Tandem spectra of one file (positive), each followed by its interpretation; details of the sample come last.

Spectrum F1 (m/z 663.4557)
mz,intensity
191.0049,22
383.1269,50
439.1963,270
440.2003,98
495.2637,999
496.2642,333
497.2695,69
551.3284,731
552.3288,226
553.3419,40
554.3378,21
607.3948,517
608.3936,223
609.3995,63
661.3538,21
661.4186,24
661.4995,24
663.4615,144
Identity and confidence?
[M+H]+ of Tris(2,4-di-tert-butylphenyl)phosphate (C42H63O4P); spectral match. CC(C)(C)c1ccc(OP(=O)(Oc2ccc(C(C)(C)C)cc2C(C)(C)C)Oc2ccc(C(C)(C)C)cc2C(C)(C)C)c(C(C)(C)C)c1 Stereochemistry is not determined. Belongs to Organic phosphoric acids and derivatives. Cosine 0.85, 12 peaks. RT = 8.3 min.
Fragment ions: 495.2637 C30H40O4P+; 551.3284 C34H48O4P+; 607.3948 C38H56O4P+; 663.4615 C42H64O4P+ precursor

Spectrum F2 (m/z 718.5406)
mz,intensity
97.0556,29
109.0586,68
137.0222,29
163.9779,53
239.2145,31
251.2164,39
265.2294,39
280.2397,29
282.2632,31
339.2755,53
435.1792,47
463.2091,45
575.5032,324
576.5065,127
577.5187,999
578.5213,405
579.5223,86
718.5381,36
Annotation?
phosphatidylethanolamine; PE 34:1; C39H76NO8P; [M+H]+. Sum composition; the individual chains are not resolved. RT = 7.5 min.
Fragment ions: 575.5032 C37H67O4+; 577.5187 C37H69O4+; 718.5381 C39H77NO8P+ precursor

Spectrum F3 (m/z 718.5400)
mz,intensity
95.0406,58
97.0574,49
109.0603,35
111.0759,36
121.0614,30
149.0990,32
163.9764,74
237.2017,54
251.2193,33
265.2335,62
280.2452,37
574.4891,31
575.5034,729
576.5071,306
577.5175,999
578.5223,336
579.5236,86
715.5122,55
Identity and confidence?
Fragments are those of a phosphatidylethanolamine. Mass fits PE 34:1, C39H76NO8P, as [M+H]+. Only the total of carbons and double bonds is known. RT = 7.0 min.
Fragment ions: 575.5034 C37H67O4+; 577.5175 C37H69O4+

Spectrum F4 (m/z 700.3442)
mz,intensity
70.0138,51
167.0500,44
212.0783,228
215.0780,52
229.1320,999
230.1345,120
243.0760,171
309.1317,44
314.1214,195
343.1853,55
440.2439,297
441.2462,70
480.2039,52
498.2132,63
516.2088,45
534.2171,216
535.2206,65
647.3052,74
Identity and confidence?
C38H44F2N7O4+ fits the precursor and fragments; [M+H]+ of C38H43F2N7O4. Structure not assigned. RT = 3.4 min.
Fragment ions: 215.0780 C7H11N4O4+

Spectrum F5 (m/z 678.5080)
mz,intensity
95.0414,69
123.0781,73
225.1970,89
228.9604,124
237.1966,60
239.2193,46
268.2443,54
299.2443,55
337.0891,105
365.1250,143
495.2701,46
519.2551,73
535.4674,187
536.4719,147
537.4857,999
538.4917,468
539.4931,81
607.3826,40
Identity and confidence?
PE 31:0, C36H72NO8P, [M+H]+; phosphatidylethanolamine by its class-specific fragments. Sum composition; the individual chains are not resolved. RT = 5.8 min.
Fragment ions: 537.4857 C34H65O4+

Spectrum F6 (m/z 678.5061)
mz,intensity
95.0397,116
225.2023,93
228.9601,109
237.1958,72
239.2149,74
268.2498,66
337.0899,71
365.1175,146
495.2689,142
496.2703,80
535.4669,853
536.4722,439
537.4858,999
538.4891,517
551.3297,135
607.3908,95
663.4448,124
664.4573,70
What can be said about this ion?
Level 3: PE 31:0 | C36H72NO8P | [M+H]+. RT = 6.2 min.
Fragment ions: 537.4858 C34H65O4+

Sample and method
Organism or sample type: Paenibacillus peoriae
Instrument: impact HD
Setting: growth temperature 30 C
Strain: DSM 8320
Medium: DSMZ medium 535
Extract: water
Title: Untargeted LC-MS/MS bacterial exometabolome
